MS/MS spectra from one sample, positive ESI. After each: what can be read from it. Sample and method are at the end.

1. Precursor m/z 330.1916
72.0811 <4.9>
97.0648 <11.0> "C6H9O+"
99.0442 <9.6> "C5H7O2+"
101.0598 <6.6> "C5H9O2+"
109.0649 <6.1> "C7H9O+"
111.0442 <5.0> "C6H7O2+"
113.0601 <4.4> "C6H9O2+"
115.0760 <5.2> "C6H11O2+"
121.1013 <4.1> "C9H13+"
123.0806 <12.6>
137.0964 <3.9>
149.0600 <100.0> "C9H9O2+ (loss of C7H19NO4)"
150.0632 <6.0>
169.0865 <8.6> "C9H13O3+ (loss of C7H15NO3)"
Assignment: Ion C16H28NO6+, likely [M+NH4]+ of C16H24O6; structure open. Likely class: Benzene and substituted derivatives. Estimated probability 0.96. RT = 3.4 min.
Ranked candidates for C16H24O6 [M+NH4]+: 2-[2-[2-(2-methoxyethoxy)ethoxy]ethoxy]ethyl benzoate, COCCOCCOCCOCCOC(=O)c1ccccc1 0.47 | none of these 0.53

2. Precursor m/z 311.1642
197.0967 <14.8> "C14H13O+ (loss of C6H10O2)"
223.1120 <18.8> "C16H15O+ (loss of C4H8O2)"
227.1065 <12.4> "C15H15O2+ (loss of C5H8O)"
241.1224 <32.9> "C16H17O2+ (loss of C4H6O)"
242.1262 <11.1>
251.1068 <59.4> "C17H15O2+ (loss of C3H8O)"
252.1099 <16.0>
269.1179 <13.9> "C17H17O3+ (loss of C3H6)"
269.1533 <8.8> "C18H21O2+ (loss of C2H2O)"
283.1331 <14.4> "C18H19O3+ (loss of C2H4)"
283.1693 <9.1> "C19H23O2+ (loss of CO)"
293.1539 <12.6> "C20H21O2+ (loss of H2O)"
296.1408 <9.0> "C19H20O3+•"
311.1645 <100.0> "precursor"
Assignment: Composition C20H23O3+; not identified further. Estimated probability 1.00. RT = 6.5 min

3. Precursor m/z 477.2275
62.9545 <3.6>
95.0855 <5.3> "C7H11+"
97.0650 <7.8> "C6H9O+"
123.0808 <7.6>
151.0767 <5.0> "C9H11O2+"
214.8199 <5.0>
275.8980 <4.8>
353.1381 <5.4> "C21H21O5+ (loss of C8H12O)"
380.1131 <4.7>
415.9077 <4.9>
449.1957 <17.2> "C27H29O6+ (loss of C2H4)"
459.2174 <8.6> "C29H31O5+ (loss of H2O)"
462.2046 <10.9> "C28H30O6+•"
477.2273 <100.0> "precursor"
Assignment: Level 4: C29H33O6+. RT = 7.1 min

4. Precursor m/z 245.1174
95.0855 <3.2> "C7H11+ (loss of C8H6O3)"
101.0597 <3.1> "C5H9O2+ (loss of C10H8O)"
109.0651 <10.5> "C7H9O+ (loss of C8H8O2)"
121.1015 <4.4> "C9H13+ (loss of C6H4O3)"
123.0807 <4.1>
147.1167 <2.9> "C11H15+ (loss of C4H2O3)"
169.0863 <13.1> "C9H13O3+ (loss of C6H4)"
180.1750 <3.1>
199.1117 <6.0> "C14H15O+ (loss of CH2O2)"
217.0881 <9.5>
217.1226 <38.8> "C14H17O2+ (loss of CO)"
226.1809 <4.1>
227.1067 <9.6> "C15H15O2+ (loss of H2O)"
245.1175 <100.0> "precursor"
Assignment: Composition C15H17O3+; not identified further. Estimated probability 1.00. RT = 5.6 min

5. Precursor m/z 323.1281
59.0496 <4.1> "C3H7O+"
95.0856 <6.5> "C7H11+"
97.0649 <12.1> "C6H9O+"
99.0440 <6.6> "C5H7O2+"
107.9668 <8.3>
111.0808 <5.7> "C7H11O+"
113.0607 <4.0> "C6H9O2+"
123.0803 <9.2>
225.0909 <6.8> "C15H13O2+ (loss of C5H6O2)"
278.1311 <5.9> "C19H18O2+•"
281.1173 <29.6> "C18H17O3+ (loss of C2H2O)"
295.1334 <32.3> "C19H19O3+ (loss of CO)"
296.1373 <4.4>
323.1270 <100.0> "precursor"
Assignment: Composition C20H19O4+; not identified further. Estimated probability 0.99. RT = 6.2 min

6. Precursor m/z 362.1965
71.0495 <11.1> "C4H7O+"
97.0649 <22.6> "C6H9O+"
99.0441 <19.8> "C5H7O2+"
101.0599 <12.0> "C5H9O2+"
121.1014 <10.5> "C9H13+"
149.0964 <38.9> "C10H13O+"
213.0766 <19.1> "C10H13O5+ (loss of C10H15N)"
215.0705 <76.3> "C13H11O3+ (loss of C7H17NO2)"
243.1020 <15.9> "C15H15O3+ (loss of C5H13NO2)"
257.1172 <100.0> "C16H17O3+ (loss of C4H11NO2)"
261.1126 <12.1> "C15H17O4+ (loss of C5H11NO)"
285.1488 <82.7> "C18H21O3+ (loss of C2H7NO2)"
319.1187 <19.5>
327.1591 <20.4> "C20H23O4+ (loss of H2O + NH3)"
Assignment: Ion C20H28NO5+, likely [M+NH4]+ of C20H24O5; structure open. Estimated probability 0.98. RT = 4.8 min

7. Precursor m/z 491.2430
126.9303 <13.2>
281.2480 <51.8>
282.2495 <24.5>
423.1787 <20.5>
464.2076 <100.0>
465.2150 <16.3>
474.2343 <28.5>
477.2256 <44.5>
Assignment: No annotation. RT = 7.0 min

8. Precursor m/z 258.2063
83.0857 <29.5> "C6H11+ (loss of C8H17NO3)"
85.0650 <14.5> "C5H9O+ (loss of C9H19NO2)"
97.0650 <15.8> "C6H9O+ (loss of C8H19NO2)"
107.0858 <38.1> "C8H11+ (loss of C6H17NO3)"
109.1014 <20.8> "C8H13+ (loss of C6H15NO3)"
111.0807 <18.9> "C7H11O+ (loss of C7H17NO2)"
113.0599 <21.8> "C6H9O2+ (loss of C8H19NO)"
119.0860 <22.5> "C9H11+ (loss of C5H17NO3)"
121.1014 <40.3> "C9H13+ (loss of C5H15NO3)"
123.0807 <30.0>
123.1172 <100.0> "C9H15+ (loss of C5H13NO3)"
147.1166 <32.4> "C11H15+ (loss of C3H13NO3)"
163.1480 <36.8> "C12H19+ (loss of C2H9NO3)"
187.1485 <29.2> "C14H19+ (loss of H9NO3)"
Assignment: Ion C14H28NO3+, likely [M+NH4]+ of C14H24O3; structure open. Estimated probability 0.84. RT = 4.2 min

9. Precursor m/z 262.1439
96.0445 <100.0> "C5H6NO+ (loss of C10H14O2)"
97.0477 <2.5>
99.0805 <3.4>
101.0600 <5.9> "C5H9O2+ (loss of C10H11NO)"
109.0656 <2.9>
113.0601 <2.8>
123.0807 <3.1>
125.0601 <12.4> "C7H9O2+ (loss of C8H11NO)"
127.0758 <3.6>
167.1066 <2.8>
169.0863 <11.1> "C9H13O3+ (loss of C6H7N)"
262.1416 <3.9> "precursor"
Assignment: Ion C15H20NO3+, likely [M+H]+ of C15H19NO3; structure open. Estimated probability 0.87. RT = 3.6 min

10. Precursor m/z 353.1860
58.0656 <3.2> "C3H8N+"
97.0648 <6.1> "C6H9O+"
110.1182 <3.9>
123.0807 <5.6>
141.1394 <4.0> "C8H17N2+"
173.0387 <4.7>
283.1450 <8.9> "C17H19N2O2+ (loss of C4H6O)"
297.1976 <5.4> "C19H25N2O+ (loss of C2O2)"
298.1816 <6.6> "C19H24NO2+ (loss of C2HNO)"
311.1396 <10.7> "C18H19N2O3+ (loss of C3H6)"
325.1913 <20.3> "C20H25N2O2+ (loss of CO)"
338.1630 <9.1> "C20H22N2O3+•"
353.1867 <100.0> "precursor"
Assignment: Composition C21H25N2O3+; not identified further. Estimated probability 0.99. RT = 4.3 min

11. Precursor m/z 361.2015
105.0339 <22.4> "C7H5O+"
149.0963 <10.8> "C10H13O+"
163.0754 <51.3> "C10H11O2+ (loss of C11H18O3)"
227.0703 <18.1>
231.1017 <100.0> "C14H15O3+ (loss of C7H14O2)"
241.1225 <9.8> "C16H17O2+ (loss of C5H12O3)"
243.1382 <85.4> "C16H19O2+ (loss of C5H10O3)"
245.0811 <39.3> "C14H13O4+ (loss of C7H16O)"
255.1748 <14.2> "C18H23O+ (loss of C3H6O4)"
259.1331 <18.0> "C16H19O3+ (loss of C5H10O2)"
273.1490 <10.4> "C17H21O3+ (loss of C4H8O2)"
287.1284 <52.0> "C17H19O4+ (loss of C4H10O)"
343.1541 <59.4>
344.1594 <27.6>
Assignment: Ion C21H29O5+, likely [M+H]+ of C21H28O5; structure open. Estimated probability 0.95. RT = 6.5 min

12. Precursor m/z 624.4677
89.0598 <12.3> "C4H9O2+"
133.0859 <6.6> "C6H13O3+"
281.2478 <100.0> "C18H33O2+"
282.2513 <11.4>
Assignment: Ion C32H66NO10+, likely [M+NH4]+ of C32H62O10; structure open. Likely class: Fatty Acyls. Estimated probability 0.99. RT = 6.9 min.
Ranked candidates for C32H62O10 [M+NH4]+: CCCCCCC=CCCCCCCCC(=O)OCCOCCOCCOCCOCCOCCOCCOCCO (in silico) 0.18 | none of these 0.82

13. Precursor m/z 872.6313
69.0703 <2.6>
81.0699 <2.3>
83.0858 <2.9>
87.0443 <3.8>
89.0598 <31.3> "C4H9O2+"
109.1013 <2.3>
133.0863 <14.5> "C6H13O3+"
309.2790 <100.0> "C20H37O2+"
310.2824 <10.0>
Assignment: Ion C44H90NO15+, likely [M+NH4]+ of C44H86O15; structure open. Estimated probability 0.92. RT = 7.4 min.
Ranked candidates for C44H86O15 [M+NH4]+: CCCCCCCCC=CCCCCCCCC(=O)OCCOCCOCCOCCOCCOCCOCCOCCOCCOCCOCCOCCOCCO (in silico) 0.20 | none of these 0.80

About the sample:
Sample origin: Homo sapiens
MS platform: Q Exactive
Preparation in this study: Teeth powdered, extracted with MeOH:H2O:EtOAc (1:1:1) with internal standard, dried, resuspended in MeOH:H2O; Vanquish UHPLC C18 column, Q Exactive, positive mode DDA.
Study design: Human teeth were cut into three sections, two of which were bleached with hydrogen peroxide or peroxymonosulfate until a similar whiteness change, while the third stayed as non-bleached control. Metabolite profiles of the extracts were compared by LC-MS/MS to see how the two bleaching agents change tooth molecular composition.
Material: tooth crown (enamel and dentin)
Treatment: peroxymonosulfate bleaching
Method: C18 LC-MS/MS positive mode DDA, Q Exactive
Study: phase 3 300 human teeth samples
MassIVE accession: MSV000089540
